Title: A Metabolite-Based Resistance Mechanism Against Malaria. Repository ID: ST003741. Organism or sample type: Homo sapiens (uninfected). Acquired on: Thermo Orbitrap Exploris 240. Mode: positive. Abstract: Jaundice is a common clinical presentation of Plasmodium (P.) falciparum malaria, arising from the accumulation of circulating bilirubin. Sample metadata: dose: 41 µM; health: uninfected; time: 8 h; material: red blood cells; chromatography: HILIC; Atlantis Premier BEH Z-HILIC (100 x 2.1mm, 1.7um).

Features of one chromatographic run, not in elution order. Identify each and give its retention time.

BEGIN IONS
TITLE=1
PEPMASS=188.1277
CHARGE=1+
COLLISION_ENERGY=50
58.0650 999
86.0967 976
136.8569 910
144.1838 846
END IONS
Composition C9H18NO3+; not identified further. tR 13.6 min.
Peak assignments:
  58.0650 C3H8N+
  86.0967 C5H12N+

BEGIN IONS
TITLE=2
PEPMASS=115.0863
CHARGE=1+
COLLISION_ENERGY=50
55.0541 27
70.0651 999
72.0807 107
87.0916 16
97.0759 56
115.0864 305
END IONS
Composition C5H11N2O+; not identified further. tR 13.7 min.
Peak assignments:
  70.0651 C4H8N+ (loss of CH3NO)
  72.0807 C4H10N+ (loss of HNCO)
  97.0759 C5H9N2+ (loss of H2O)
  115.0864 C5H11N2O+ (precursor)
Possible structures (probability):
  34% 3-aminopiperidin-2-one, NC1CCCNC1=O as [M+H]+
  28% Ornithine, NCCCC(N)C(=O)O as [M+H-H2O]+
  7% prolinamide, NC(=O)C1CCCN1 as [M+H]+
  31% something else

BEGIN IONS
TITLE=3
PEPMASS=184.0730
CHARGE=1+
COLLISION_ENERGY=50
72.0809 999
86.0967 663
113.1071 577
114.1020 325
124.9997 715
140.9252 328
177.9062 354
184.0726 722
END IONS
Composition C5H15NO4P+; not identified further. Class: Organic phosphoric acids and derivatives. May be an in-source fragment. tR 13.6 min.
Peak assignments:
  72.0809 C4H10N+
  86.0967 C5H12N+ (loss of H3PO4)
  124.9997 C2H6O4P+ (loss of C3H9N)
  184.0726 C5H15NO4P+ (precursor)

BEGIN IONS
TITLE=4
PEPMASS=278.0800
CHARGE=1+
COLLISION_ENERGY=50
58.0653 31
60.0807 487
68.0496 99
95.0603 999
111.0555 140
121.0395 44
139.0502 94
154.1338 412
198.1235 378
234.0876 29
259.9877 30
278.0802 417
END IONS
Likely formula C9H16N3O5S ([M]+, ion C9H16N3O5S+). tR 12.4 min.
Peak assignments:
  60.0807 C3H10N+
  68.0496 C4H6N+
  95.0603 C5H7N2+
  111.0555 C5H7N2O+
  121.0395 C6H5N2O+
  139.0502 C6H7N2O2+
  154.1338 C8H16N3+
  198.1235 C9H16N3O2+ (loss of SO3)
  278.0802 C9H16N3O5S+ (precursor)
Possible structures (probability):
  15% C[N+](C)(C)C(Cc1cnc(S(=O)(=O)O)[nH]1)C(=O)[O-] as [M]+
  9% C[N+](C)(C)C(Cc1cn(S(=O)(=O)O)cn1)C(=O)O as [M]+ (in silico)
  76% something else

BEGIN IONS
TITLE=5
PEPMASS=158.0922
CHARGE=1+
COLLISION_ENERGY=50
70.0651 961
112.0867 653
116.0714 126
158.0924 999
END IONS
Likely formula C6H11N3O2 ([M+H]+, ion C6H12N3O2+). Class: Carboxylic acids and derivatives. tR 13.0 min.
Peak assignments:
  70.0651 C4H8N+ (loss of C2H4N2O2)
  112.0867 C5H10N3+ (loss of CH2O2)
  116.0714 C5H10NO2+ (loss of CH2N2)
  158.0924 C6H12N3O2+ (precursor)
Possible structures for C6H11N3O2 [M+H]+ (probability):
  30% 2-amino-5-(cyanoamino)pentanoic acid, N#CNCCCC(N)C(=O)O
  23% NC1=NCCCC(C(=O)O)N1
  4% 2-amino-2-(propyliminomethylimino)acetic acid, CCCN=CN=C(N)C(=O)O
  43% something else

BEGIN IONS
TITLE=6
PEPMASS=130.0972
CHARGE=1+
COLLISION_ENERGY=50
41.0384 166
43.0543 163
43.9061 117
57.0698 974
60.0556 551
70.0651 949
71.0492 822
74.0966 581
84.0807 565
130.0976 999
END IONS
Composition C5H12N3O+; not identified further. May be an in-source fragment. tR 13.0 min.
Peak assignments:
  41.0384 C3H5+ (loss of C2H7N3O)
  43.0543 C3H7+ (loss of C2H5N3O)
  57.0698 C4H9+ (loss of CH3N3O)
  70.0651 C4H8N+ (loss of CH4N2O)
  71.0492 C4H7O+ (loss of CH5N3)
  74.0966 C4H12N+ (loss of CN2O)
  130.0976 C5H12N3O+ (precursor)

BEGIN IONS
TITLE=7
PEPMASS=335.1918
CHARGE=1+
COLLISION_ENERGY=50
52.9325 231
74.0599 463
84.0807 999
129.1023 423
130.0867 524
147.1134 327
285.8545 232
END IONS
Likely formula C13H26N4O6 ([M+H]+, ion C13H27N4O6+). tR 13.9 min.
Peak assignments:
  74.0599 C3H8NO+
  84.0807 C5H10N+
  129.1023 C6H13N2O+
  130.0867 C6H12NO2+
  147.1134 C6H15N2O2+
Possible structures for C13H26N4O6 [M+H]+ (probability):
  46% Thr-Ser-Lys, CC(O)C(N)C(=O)NC(CO)C(=O)NC(CCCCN)C(=O)O
  54% something else

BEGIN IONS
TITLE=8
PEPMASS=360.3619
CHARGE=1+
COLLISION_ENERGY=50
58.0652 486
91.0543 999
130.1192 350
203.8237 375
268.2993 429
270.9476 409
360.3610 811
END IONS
[M]+ of C25H46N: Cetalkonium, CCCCCCCCCCCCCCCC[N+](C)(C)Cc1ccccc1, or an isomer much like it. tR 18.8 min.
Peak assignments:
  58.0652 C3H8N+
  91.0543 C7H7+
  268.2993 C18H38N+ (loss of C7H8)
  360.3610 C25H46N+ (precursor)
Possible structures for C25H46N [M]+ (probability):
  46% Cetalkonium, CCCCCCCCCCCCCCCC[N+](C)(C)Cc1ccccc1
  54% something else

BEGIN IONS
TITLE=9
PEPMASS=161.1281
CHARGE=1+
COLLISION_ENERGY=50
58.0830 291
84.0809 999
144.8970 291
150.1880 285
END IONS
Composition C7H17N2O2+; not identified further. tR 12.6 min.
Peak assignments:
  84.0809 C5H10N+ (loss of C2H7NO2)

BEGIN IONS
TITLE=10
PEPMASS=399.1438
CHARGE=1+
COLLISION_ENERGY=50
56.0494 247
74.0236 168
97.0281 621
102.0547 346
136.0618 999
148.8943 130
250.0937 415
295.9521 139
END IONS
C15H22N6O5S, seen as [M+H]+. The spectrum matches S-adenosyl-L-methionine, c1nc2c(N)ncnc2n1C1OC(C[S+](C)CCC(N)C(=O)[O-])C(O)C1O (MSI level 2). A positional isomer or stereoisomer could give the same spectrum. tR 13.0 min.
Peak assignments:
  56.0494 C3H6N+
  97.0281 C5H5O2+
  102.0547 C4H8NO2+
  136.0618 C5H6N5+ protonated adenine
  250.0937 C10H12N5O3+ from *CC1OC(n2cnc3c(N)ncnc32)C(O)C1O

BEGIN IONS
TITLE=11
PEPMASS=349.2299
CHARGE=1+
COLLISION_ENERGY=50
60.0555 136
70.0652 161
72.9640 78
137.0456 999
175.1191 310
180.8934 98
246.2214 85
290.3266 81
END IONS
Composition C12H29N8O4+; not identified further. tR 13.0 min.
Peak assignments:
  70.0652 C4H8N+
  137.0456 C5H5N4O+
  175.1191 C6H15N4O2+
Possible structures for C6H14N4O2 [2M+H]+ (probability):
  30% Arginine, NC(N)=NCCCC(N)C(=O)O
  70% something else

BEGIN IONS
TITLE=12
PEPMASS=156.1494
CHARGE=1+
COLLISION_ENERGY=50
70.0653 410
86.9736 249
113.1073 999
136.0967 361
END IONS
Likely formula C8H17N3 ([M+H]+, ion C8H18N3+). tR 17.6 min.
Peak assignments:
  70.0653 C4H8N+ (loss of C4H10N2)
  113.1073 C6H13N2+ (loss of C2H5N)
Possible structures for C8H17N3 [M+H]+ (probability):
  37% 1-[2-(aziridin-1-yl)ethyl]piperazine, C1CN(CCN2CC2)CCN1
  63% something else

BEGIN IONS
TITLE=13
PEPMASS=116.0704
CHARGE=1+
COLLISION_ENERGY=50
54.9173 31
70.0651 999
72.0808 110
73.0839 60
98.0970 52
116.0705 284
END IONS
Composition C5H10NO2+; not identified further. Class: Carboxylic acids and derivatives. May be an in-source fragment. tR 13.1 min.
Peak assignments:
  70.0651 C4H8N+ (loss of CH2O2)
  72.0808 C4H10N+ (loss of CO2)
  116.0705 C5H10NO2+ (precursor)

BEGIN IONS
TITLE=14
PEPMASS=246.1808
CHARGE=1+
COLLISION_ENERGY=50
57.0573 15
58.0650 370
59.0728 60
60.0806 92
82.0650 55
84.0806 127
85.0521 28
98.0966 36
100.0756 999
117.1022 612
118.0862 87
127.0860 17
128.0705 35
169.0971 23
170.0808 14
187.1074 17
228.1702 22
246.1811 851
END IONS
Likely formula C11H24N3O3 ([M]+, ion C11H24N3O3+). Class: Carboxylic acids and derivatives. tR 12.4 min.
Peak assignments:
  58.0650 C3H8N+
  60.0806 C3H10N+
  82.0650 C5H8N+
  84.0806 C5H10N+
  100.0756 C5H10NO+
  117.1022 C5H13N2O+
  118.0862 C5H12NO2+
  246.1811 C11H24N3O3+ (precursor)
Possible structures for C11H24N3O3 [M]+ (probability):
  22% C[N+](C)(C)CC(=O)NCCCCC(N)C(=O)O
  12% C[N+](C)(C)CC(=O)NC(CCCCN)C(=O)O (in silico)
  66% something else

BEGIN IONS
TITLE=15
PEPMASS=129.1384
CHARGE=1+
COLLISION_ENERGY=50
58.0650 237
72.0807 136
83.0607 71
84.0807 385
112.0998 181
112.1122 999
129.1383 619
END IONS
Composition C7H17N2+; not identified further. Class: Organonitrogen compounds. May be an in-source fragment. tR 12.9 min.
Peak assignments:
  58.0650 C3H8N+ (loss of C4H9N)
  72.0807 C4H10N+ (loss of C3H7N)
  84.0807 C5H10N+ (loss of C2H7N)
  112.1122 C7H14N+ (loss of NH3)
  129.1383 C7H17N2+ (precursor)

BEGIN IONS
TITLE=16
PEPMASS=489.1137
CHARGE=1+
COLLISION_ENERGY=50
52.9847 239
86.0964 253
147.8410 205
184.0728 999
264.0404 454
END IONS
Composition C14H27N4O11P2+; not identified further. tR 13.6 min.
Peak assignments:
  86.0964 C5H12N+
  184.0728 C5H15NO4P+

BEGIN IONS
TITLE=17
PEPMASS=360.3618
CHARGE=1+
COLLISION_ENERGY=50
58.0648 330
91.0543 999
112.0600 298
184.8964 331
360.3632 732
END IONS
Composition C25H46N+; not identified further. tR 18.3 min.
Peak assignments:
  58.0648 C3H8N+
  91.0543 C7H7+
  360.3632 C25H46N+ (precursor)

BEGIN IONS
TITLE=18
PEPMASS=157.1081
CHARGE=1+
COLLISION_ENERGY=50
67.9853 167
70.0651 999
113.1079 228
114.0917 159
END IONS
Likely formula C6H12N4O ([M+H]+, ion C6H13N4O+). tR 13.1 min.
Peak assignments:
  70.0651 C4H8N+ (loss of C2H5N3O)

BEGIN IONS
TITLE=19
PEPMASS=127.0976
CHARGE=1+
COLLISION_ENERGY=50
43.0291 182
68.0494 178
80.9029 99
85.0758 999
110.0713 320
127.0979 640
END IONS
Likely formula C5H10N4 ([M+H]+, ion C5H11N4+). tR 13.1 min.
Peak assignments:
  68.0494 C4H6N+ (loss of CH5N3)
  85.0758 C4H9N2+ (loss of CH2N2)
  110.0713 C5H8N3+ (loss of NH3)
  127.0979 C5H11N4+ (precursor)
Possible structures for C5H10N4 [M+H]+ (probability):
  49% 2-(3-cyanopropyl)guanidine, N#CCCCN=C(N)N
  4% 5,6-dihydro-1H-pyridazine-2-carboximidamide, N=C(N)N1C=CCCN1
  47% something else

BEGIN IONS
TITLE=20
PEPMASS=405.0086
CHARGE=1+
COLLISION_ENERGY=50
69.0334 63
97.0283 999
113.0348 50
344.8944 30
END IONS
[M+H]+ of C9H14N2O12P2: Uridine 5'-diphosphate, O=c1ccn(C2OC(COP(=O)(O)OP(=O)(O)O)C(O)C2O)c(=O)[nH]1, or an isomer much like it. tR 15.3 min.
Peak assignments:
  69.0334 C4H5O+
  97.0283 C5H5O2+
  113.0348 C4H5N2O2+

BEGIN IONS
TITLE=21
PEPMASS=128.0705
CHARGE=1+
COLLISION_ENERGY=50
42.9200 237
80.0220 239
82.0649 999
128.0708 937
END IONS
Composition C6H10NO2+; not identified further. tR 17.8 min.
Peak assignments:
  82.0649 C5H8N+ (loss of CH2O2)
  128.0708 C6H10NO2+ (precursor)
Possible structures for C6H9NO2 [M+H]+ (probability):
  10% 2,3,4,5-tetrahydropyridine-2-carboxylic acid, O=C(O)C1CCCC=N1
  3% 4-Methylene-proline, C=C1CNC(C(=O)O)C1
  87% something else

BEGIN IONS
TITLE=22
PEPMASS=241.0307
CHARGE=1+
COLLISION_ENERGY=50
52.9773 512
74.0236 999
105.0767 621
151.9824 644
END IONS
Best structure, with high confidence: Cystine, NC(CSSCC(N)C(=O)O)C(=O)O (C6H12N2O4S2, [M+H]+). tR 13.6 min.
Peak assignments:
  74.0236 C2H4NO2+
  151.9824 C3H6NO2S2+ (loss of C3H7NO2)
Possible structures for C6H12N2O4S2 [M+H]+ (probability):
  96% Cystine, NC(CSSCC(N)C(=O)O)C(=O)O
  4% something else
